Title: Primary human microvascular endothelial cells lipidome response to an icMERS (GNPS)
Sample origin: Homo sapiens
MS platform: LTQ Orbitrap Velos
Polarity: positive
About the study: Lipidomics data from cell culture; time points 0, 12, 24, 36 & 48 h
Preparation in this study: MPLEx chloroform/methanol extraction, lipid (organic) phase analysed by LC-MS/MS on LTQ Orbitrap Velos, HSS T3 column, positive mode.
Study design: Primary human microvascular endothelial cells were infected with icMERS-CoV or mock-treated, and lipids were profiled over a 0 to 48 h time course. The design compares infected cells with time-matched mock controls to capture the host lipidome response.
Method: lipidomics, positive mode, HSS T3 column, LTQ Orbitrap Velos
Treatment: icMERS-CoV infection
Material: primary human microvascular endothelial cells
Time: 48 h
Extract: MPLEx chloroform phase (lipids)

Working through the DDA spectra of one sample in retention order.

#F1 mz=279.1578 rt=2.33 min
Strong: 149.0226 [C8H5O3+ loss of C8H18O]	279.1562 [C16H23O4+ (precursor)]
Medium: 95.0845 [C7H11+ loss of C9H12O4]	244.0778	254.1588
Weak: 105.9785	147.8080	203.9612
Annotation: C16H23O4+; most likely C16H22O4 as [M+H]+. No structure assigned.
Chance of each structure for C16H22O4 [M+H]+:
  Dibutyl phthalate, CCCCOC(=O)c1ccccc1C(=O)OCCCC (0.30)
  Diisobutyl phthalate, CC(C)COC(=O)c1ccccc1C(=O)OCC(C)C (0.05)
  Octyl hydrogen phthalate, CCCCCCCCOC(=O)c1ccccc1C(=O)O (0.05)
  none of these (0.60)

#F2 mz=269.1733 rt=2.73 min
Strong: 109.1005 [C8H13+ loss of C7H12O4]	163.1474 [C12H19+ loss of C3H6O4]	165.1629 [C12H21+ loss of C3H4O4]	209.1526 [C13H21O2+ loss of C2H4O2]	251.1629 [C15H23O3+ loss of H2O]	269.1733 [C15H25O4+ (precursor)]
Medium: 95.0848 [C7H11+ loss of C8H14O4]	121.1005 [C9H13+ loss of C6H12O4]	123.1162 [C9H15+ loss of C6H10O4]	139.0748 [C8H11O2+ loss of C7H14O2]	151.1474 [C11H19+ loss of C4H6O4]	153.0903 [C9H13O2+ loss of C6H12O2]	167.0694 [C9H11O3+ loss of C6H14O]	181.0851 [C10H13O3+ loss of C5H12O]	181.1578 [C12H21O+ loss of C3H4O3]	191.1421 [C13H19O+ loss of C2H6O3]	205.1578 [C14H21O+ loss of CH2O2 + H2O]	207.1370 [C13H19O2+ loss of C2H6O2]	233.1525 [C15H21O2+ loss of 2 H2O]
Weak: 107.0848 [C8H11+ loss of C7H14O4]	135.0797 [C9H11O+ loss of C6H14O3]	135.1163 [C10H15+ loss of C5H10O4]	137.0955 [C9H13O+ loss of C6H12O3]	167.1058 [C10H15O2+ loss of C5H10O2]	179.1422 [C12H19O+ loss of C3H6O3]	187.1471 [C14H19+ loss of CH6O4]	195.1006 [C11H15O3+ loss of C4H10O]	223.1679 [C14H23O2+ loss of CH2O2]
Annotation: The ion is C15H25O4+.

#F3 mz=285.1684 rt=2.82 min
Strong: 239.1629 [C14H23O3+ loss of CH2O2]	267.1578 [C15H23O4+ loss of H2O]	285.1680 [C15H25O5+ (precursor)]
Medium: 137.0590 [C8H9O2+ loss of C7H16O3]	151.0746 [C9H11O2+ loss of C6H14O3]	151.1473 [C11H19+ loss of C4H6O5]	165.0903 [C10H13O2+ loss of C5H12O3]	183.0642 [C9H11O4+ loss of C6H14O]	197.0798 [C10H13O4+ loss of C5H12O]	211.1682 [C13H23O2+ loss of C2H2O3]	221.1525 [C14H21O2+ loss of CH2O2 + H2O]
Weak: 107.0849 [C8H11+ loss of C7H14O5]	121.1004 [C9H13+ loss of C6H12O5]	123.0798 [C8H11O+ loss of C7H14O4]	135.1161	153.0902 [C9H13O2+ loss of C6H12O3]	155.0695 [C8H11O3+ loss of C7H14O2]	165.0536	169.0849 [C9H13O3+ loss of C6H12O2]	175.1470 [C13H19+ loss of C2H6O5]	179.0693	183.1007 [C10H15O3+ loss of C5H10O2]	203.1417 [C14H19O+ loss of CH6O4]	207.1368 [C13H19O2+ loss of C2H6O3]	211.0954 [C11H15O4+ loss of C4H10O]	223.1684 [C14H23O2+ loss of CH2O3]	229.0973	249.1472 [C15H21O3+ loss of 2 H2O]
Annotation: C15H25O5+; most likely C15H24O5 as [M+H]+. No structure assigned.

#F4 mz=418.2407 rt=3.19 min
Strong: 97.0641 [C6H9O+]	99.0433 [C5H7O2+]	101.0590 [C5H9O2+]	111.0797 [C7H11O+]	113.0590 [C6H9O2+]	115.0748 [C6H11O2+]	123.0798 [C8H11O+]	123.1162 [C9H15+]	202.1064 [C9H16NO4+]	216.1219 [C10H18NO4+]	217.1257
Medium: 95.0848 [C7H11+]	99.0796 [C6H11O+]	109.0640 [C7H9O+]	109.1006 [C8H13+]	121.1006 [C9H13+]	124.1196	127.0746 [C7H11O2+]	131.0696 [C6H11O3+]	137.0954 [C9H13O+]	139.0750 [C8H11O2+]	141.0904 [C8H13O2+]	153.0903 [C9H13O2+]	157.0850 [C8H13O3+]	169.0852 [C9H13O3+]	203.1099	218.1267	229.1420 [C12H21O4+ loss of C8H15NO4]
Annotation: The ion is C20H36NO8+.

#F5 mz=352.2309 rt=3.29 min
Strong: 97.0641 [C6H9O+]	101.0589 [C5H9O2+]	111.0798 [C7H11O+]	113.0591 [C6H9O2+]	121.0882	123.0795 [C8H11O+]	131.0698 [C6H11O3+]
Medium: 95.0848 [C7H11+]	99.0434 [C5H7O2+]	109.1006 [C8H13+]	123.1163 [C9H15+]	137.0964	164.1069 [C10H14NO+ loss of C6H20O6]	181.1220 [C11H17O2+ loss of C5H17NO5]	222.1485 [C13H20NO2+ loss of C3H14O5]	260.9717	306.2951	334.2797
Weak: 94.9509	127.1115 [C8H15O+]	146.1897	146.9169	179.9263	200.0563	304.2093 [C15H30NO5+ loss of CH4O2]	304.6985
Annotation: The ion is C16H34NO7+.

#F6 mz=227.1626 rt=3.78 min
Strong: 95.0848 [C7H11+ loss of C6H12O3]	107.0849 [C8H11+ loss of C5H12O3]	109.1004 [C8H13+ loss of C5H10O3]	121.1008 [C9H13+ loss of C4H10O3]	123.0796 [C8H11O+ loss of C5H12O2]	123.1160 [C9H15+ loss of C4H8O3]	135.0796	139.0747 [C8H11O2+ loss of C5H12O]	149.0954 [C10H13O+ loss of C3H10O2]	151.1472 [C11H19+ loss of C2H4O3]	153.0900 [C9H13O2+ loss of C4H10O]	163.1474 [C12H19+ loss of CH2O2 + H2O]	167.1057 [C10H15O2+ loss of C3H8O]	169.0849 [C9H13O3+ loss of C4H10]	181.1576 [C12H21O+ loss of CH2O2]	191.1056	191.1791	209.1164	209.1525 [C13H21O2+ loss of H2O]	209.1723
Medium: 125.0590 [C7H9O2+ loss of C6H14O]	125.0954 [C8H13O+ loss of C5H10O2]	149.1324 [C11H17+ loss of C2H6O3]	163.1104 [C11H15O+ loss of C2H8O2]	165.1630 [C12H21+ loss of CH2O3]	181.1765	191.1428 [C13H19O+ loss of 2 H2O]	199.1118
Annotation: The ion is C13H23O3+.

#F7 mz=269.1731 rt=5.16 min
Strong: 165.1629 [C12H21+ loss of C3H4O4]	209.1525 [C13H21O2+ loss of C2H4O2]	251.1628 [C15H23O3+ loss of H2O]	269.1720 [C15H25O4+ (precursor)]
Medium: 95.0848 [C7H11+ loss of C8H14O4]	109.1005 [C8H13+ loss of C7H12O4]	123.1162 [C9H15+ loss of C6H10O4]	135.0797 [C9H11O+ loss of C6H14O3]	137.0954 [C9H13O+ loss of C6H12O3]	139.0746 [C8H11O2+ loss of C7H14O2]	153.0902 [C9H13O2+ loss of C6H12O2]	163.1473 [C12H19+ loss of C3H6O4]	167.1058 [C10H15O2+ loss of C5H10O2]	181.0850 [C10H13O3+ loss of C5H12O]	191.1423 [C13H19O+ loss of C2H6O3]	205.1578 [C14H21O+ loss of CH2O2 + H2O]	207.1371 [C13H19O2+ loss of C2H6O2]	223.1683 [C14H23O2+ loss of CH2O2]	233.1522 [C15H21O2+ loss of 2 H2O]
Weak: 107.0849 [C8H11+ loss of C7H14O4]	121.1004 [C9H13+ loss of C6H12O4]	149.0954 [C10H13O+ loss of C5H12O3]	151.1474 [C11H19+ loss of C4H6O4]	167.0685 [C9H11O3+ loss of C6H14O]	177.0904	181.1575 [C12H21O+ loss of C3H4O3]	187.1472 [C14H19+ loss of CH6O4]	195.1004 [C11H15O3+ loss of C4H10O]
Annotation: The ion is C15H25O4+.

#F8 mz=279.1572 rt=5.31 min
Strong: 149.0226 [C8H5O3+ loss of C8H18O]
Medium: 149.0589 [C9H9O2+ loss of C7H14O2]	279.1552 [C16H23O4+ (precursor)]
Weak: 121.1007	123.0796	233.1520	261.1464 [C16H21O3+ loss of H2O]
Annotation: The ion is C16H23O4+.

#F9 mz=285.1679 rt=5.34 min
Strong: 123.1163 [C9H15+ loss of C6H10O5]	137.0592 [C8H9O2+ loss of C7H16O3]	151.0747 [C9H11O2+ loss of C6H14O3]	151.1474 [C11H19+ loss of C4H6O5]	197.0802 [C10H13O4+ loss of C5H12O]	239.1630 [C14H23O3+ loss of CH2O2]	267.1570 [C15H23O4+ loss of H2O]
Medium: 95.0849 [C7H11+ loss of C8H14O5]	107.0850 [C8H11+ loss of C7H14O5]	121.1004 [C9H13+ loss of C6H12O5]	123.0800 [C8H11O+ loss of C7H14O4]	138.1271	153.0899 [C9H13O2+ loss of C6H12O3]	155.0696 [C8H11O3+ loss of C7H14O2]	156.1376	163.0746	165.0904 [C10H13O2+ loss of C5H12O3]	169.0853 [C9H13O3+ loss of C6H12O2]	175.1471 [C13H19+ loss of C2H6O5]	179.0694	183.0643 [C9H11O4+ loss of C6H14O]	196.0958	203.1422 [C14H19O+ loss of CH6O4]	211.0949 [C11H15O4+ loss of C4H10O]	211.1686 [C13H23O2+ loss of C2H2O3]	212.1633	221.1521 [C14H21O2+ loss of CH2O2 + H2O]	249.1461
Annotation: C15H25O5+; most likely C15H24O5 as [M+H]+. No structure assigned.

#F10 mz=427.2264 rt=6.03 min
Strong: 427.2298 [C20H36NaO8+ (precursor)]
Medium: 255.1189 [C11H20NaO5+ loss of C9H16O3]	295.1497 [C14H24NaO5+ loss of C6H12O3]	353.1921 [C17H30NaO6+ loss of C3H6O2]
Weak: 123.0411 [C5H8NaO2+]	123.1161 [C9H15+]	137.0565 [C6H10NaO2+]	140.1425	177.0882 [C9H14NaO2+]	179.1037 [C9H16NaO2+]	181.0826 [C8H14NaO3+]	183.0617 [C7H12NaO4+]	195.0983 [C9H16NaO3+]	197.0774 [C8H14NaO4+]	221.1136 [C11H18NaO3+]	223.0931 [C10H16NaO4+]	233.1500 [C13H22NaO2+ loss of C7H14O6]	235.1292 [C12H20NaO3+ loss of C8H16O5]	237.1086 [C11H18NaO4+ loss of C9H18O4]	253.1398 [C12H22NaO4+ loss of C8H14O4]	279.1548 [C14H24NaO4+ loss of C6H12O4]	295.1857 [C15H28NaO4+ loss of C5H8O4]	311.1447 [C14H24NaO6+ loss of C6H12O2]	327.1549	357.1650	367.2122	380.2770	410.2188
Annotation: C20H36NaO8+; most likely C20H36O8 as [M+Na]+. No structure assigned.

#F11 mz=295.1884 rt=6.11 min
Strong: 295.1886 [C17H27O4+ (precursor)]
Medium: 221.1163 [C13H17O3+ loss of C4H10O]	221.1501
Weak: 95.0845 [C7H11+]	109.1005 [C8H13+ loss of C9H14O4]	111.0797 [C7H11O+ loss of C10H16O3]	113.0591 [C6H9O2+ loss of C11H18O2]	121.1002 [C9H13+ loss of C8H14O4]	123.0797 [C8H11O+ loss of C9H16O3]	123.1161 [C9H15+ loss of C8H12O4]	125.0955 [C8H13O+ loss of C9H14O3]	137.0955 [C9H13O+ loss of C8H14O3]	139.1109 [C9H15O+ loss of C8H12O3]	140.1423	149.1317 [C11H17+ loss of C6H10O4]	151.0717	179.1067 [C11H15O2+ loss of C6H12O2]	193.1214 [C12H17O2+ loss of C5H10O2]	195.0616	210.1118	210.1309	211.1024	211.1200	237.1460	239.1267 [C13H19O4+ loss of C4H8]	249.1835 [C16H25O2+ loss of CH2O2]	277.1768	277.2149
Annotation: C17H27O4+; most likely C17H26O4 as [M+H]+. No structure assigned.

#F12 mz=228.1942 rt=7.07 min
Strong: 95.0848 [C7H11+ loss of C6H15NO2]	109.1005 [C8H13+ loss of C5H13NO2]	175.1473 [C13H19+ loss of 2 H2O + NH3]	193.1578 [C13H21O+ loss of H2O + NH3]	210.1844 [C13H24NO+ loss of H2O]	228.1942 [C13H26NO2+ (precursor)]
Medium: 97.1005 [C7H13+ loss of C6H13NO2]	119.0849 [C9H11+ loss of C4H15NO2]	123.1162 [C9H15+ loss of C4H11NO2]	133.1005 [C10H13+ loss of C3H13NO2]	137.0954	147.1162 [C11H15+ loss of C2H11NO2]	151.1476 [C11H19+ loss of C2H7NO2]	211.1683 [C13H23O2+ loss of NH3]
Weak: 93.0691 [C7H9+ loss of C6H17NO2]	97.0640 [C6H9O+ loss of C7H17NO]	107.0849 [C8H11+ loss of C5H15NO2]	111.0798 [C7H11O+ loss of C6H15NO]	121.1005 [C9H13+ loss of C4H13NO2]	123.0796 [C8H11O+ loss of C5H15NO]	135.1164 [C10H15+ loss of C3H11NO2]	149.1319 [C11H17+ loss of C2H9NO2]	151.1111 [C10H15O+ loss of C3H11NO]	165.1629 [C12H21+ loss of CH5NO2]	199.0860	200.1998 [C12H26NO+ loss of CO]	201.1012	219.1118
Annotation: The ion is C13H26NO2+.

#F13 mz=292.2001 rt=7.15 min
Strong: 292.2007 [C16H26N3O2+ (precursor)]
Medium: 209.1275 [C11H17N2O2+ loss of C5H9N]
Weak: 125.0703 [C6H9N2O+ loss of C10H17NO]	126.0547 [C6H8NO2+ loss of C10H18N2]	208.1438 [C11H18N3O+ loss of C5H8O]	210.1121	218.1276 [C12H16N3O+ loss of C4H10O]	219.1114 [C12H15N2O2+ loss of C4H11N]	274.1912 [C16H24N3O+ loss of H2O]
Annotation: C16H26N3O2+; most likely C16H25N3O2 as [M+H]+. No structure assigned.

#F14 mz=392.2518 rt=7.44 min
Strong: 308.1954 [C16H26N3O3+ loss of C5H8O]	374.2421 [C21H32N3O3+ loss of H2O]	392.2526 [C21H34N3O4+ (precursor)]
Annotation: C21H34N3O4+; most likely C21H33N3O4 as [M+H]+. No structure assigned.
Chance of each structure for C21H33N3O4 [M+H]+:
  CC(C)(C)C(=O)Nc1cc(NC(=O)C(C)(C)C)c(O)c(NC(=O)C(C)(C)C)c1 (in silico) (0.04)
  CC(C)CC(=O)Nc1cc(NC(=O)CC(C)C)c(O)c(NC(=O)CC(C)C)c1 (in silico) (0.04)
  CCCCC(=O)Nc1cc(NC(=O)CCCC)c(O)c(NC(=O)CCCC)c1 (in silico) (0.03)
  none of these (0.89)

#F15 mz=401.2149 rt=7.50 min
Strong: 111.0434 [C6H7O2+]	129.0540 [C6H9O3+]	183.1007 [C10H15O3+]	201.1113 [C10H17O4+]
Medium: 101.0590 [C5H9O2+]
Weak: 119.0485 [C8H7O+]	147.0644 [C6H11O4+]	255.1580 [C14H23O4+ loss of C6H10O4]	401.2122 [C20H33O8+ (precursor)]
Annotation: The ion is C20H33O8+. Likely class: Carboxylic acids and derivatives.

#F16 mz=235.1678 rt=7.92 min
Strong: 235.1681 [C15H23O2+ (precursor)]
Medium: 151.0747 [C9H11O2+ loss of C6H12]	165.0904 [C10H13O2+ loss of C5H10]	179.1059 [C11H15O2+ loss of C4H8]	217.1214
Weak: 97.1005 [C7H13+ loss of C8H10O2]	111.1162 [C8H15+ loss of C7H8O2]	113.0590 [C6H9O2+ loss of C9H14]	123.0436 [C7H7O2+ loss of C8H16]	133.1004 [C10H13+ loss of C5H10O2]	135.0798 [C9H11O+ loss of C6H12O]	137.0592 [C8H9O2+ loss of C7H14]	147.0800 [C10H11O+ loss of C5H12O]	149.0591 [C9H9O2+ loss of C6H14]	161.0955 [C11H13O+ loss of C4H10O]	167.0698	175.1111 [C12H15O+ loss of C3H8O]	175.1471 [C13H19+ loss of C2H4O2]	177.1267 [C12H17O+ loss of C3H6O]	179.0696	189.1266 [C13H17O+ loss of C2H6O]	189.1632 [C14H21+ loss of CH2O2]	191.1055 [C12H15O2+ loss of C3H8]	193.1215 [C12H17O2+ loss of C3H6]	193.1579 [C13H21O+ loss of C2H2O]	207.1736 [C14H23O+ loss of CO]	217.1579 [C15H21O+ loss of H2O]	217.1944
Annotation: C15H23O2+; most likely C15H22O2 as [M+H]+. No structure assigned.

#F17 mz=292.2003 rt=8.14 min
Strong: 292.2008 [C16H26N3O2+ (precursor)]
Medium: 209.1276 [C11H17N2O2+ loss of C5H9N]
Weak: 125.0705 [C6H9N2O+ loss of C10H17NO]	126.0544 [C6H8NO2+ loss of C10H18N2]	208.1438 [C11H18N3O+ loss of C5H8O]	210.1115	218.1279 [C12H16N3O+ loss of C4H10O]	219.1125 [C12H15N2O2+ loss of C4H11N]	274.1910 [C16H24N3O+ loss of H2O]	275.1755
Annotation: C16H26N3O2+; most likely C16H25N3O2 as [M+H]+. No structure assigned.

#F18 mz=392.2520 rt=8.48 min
Strong: 308.1953 [C16H26N3O3+ loss of C5H8O]	374.2420 [C21H32N3O3+ loss of H2O]	392.2525 [C21H34N3O4+ (precursor)]
Annotation: The ion is C21H34N3O4+.

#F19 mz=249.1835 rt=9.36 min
Strong: 249.1838 [C16H25O2+ (precursor)]
Medium: 135.0798 [C9H11O+ loss of C7H14O]	149.0955 [C10H13O+ loss of C6H12O]	151.0747 [C9H11O2+ loss of C7H14]	161.0954 [C11H13O+ loss of C5H12O]	175.1110 [C12H15O+ loss of C4H10O]	193.1215 [C12H17O2+ loss of C4H8]
Weak: 107.0485 [C7H7O+ loss of C9H18O]	109.1006 [C8H13+ loss of C8H12O2]	118.0771	123.0800 [C8H11O+ loss of C8H14O]	133.0644 [C9H9O+ loss of C7H16O]	147.0798 [C10H11O+ loss of C6H14O]	149.0591 [C9H9O2+ loss of C7H16]	163.1112 [C11H15O+ loss of C5H10O]	165.0904 [C10H13O2+ loss of C6H12]	176.1186	177.1268 [C12H17O+ loss of C4H8O]	179.1059 [C11H15O2+ loss of C5H10]	189.1268 [C13H17O+ loss of C3H8O]	191.1421 [C13H19O+ loss of C3H6O]	203.1058	203.1422 [C14H19O+ loss of C2H6O]	205.1587	207.1368 [C13H19O2+ loss of C3H6]	221.1498	231.1374	231.1734 [C16H23O+ loss of H2O]
Annotation: The ion is C16H25O2+.

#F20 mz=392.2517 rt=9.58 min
Strong: 308.1955 [C16H26N3O3+ loss of C5H8O]	374.2422 [C21H32N3O3+ loss of H2O]
Medium: 392.2528 [C21H34N3O4+ (precursor)]
Weak: 207.1121 [C11H15N2O2+ loss of C10H19NO2]	224.1386
Annotation: The ion is C21H34N3O4+. Likely class: Benzene and substituted derivatives.
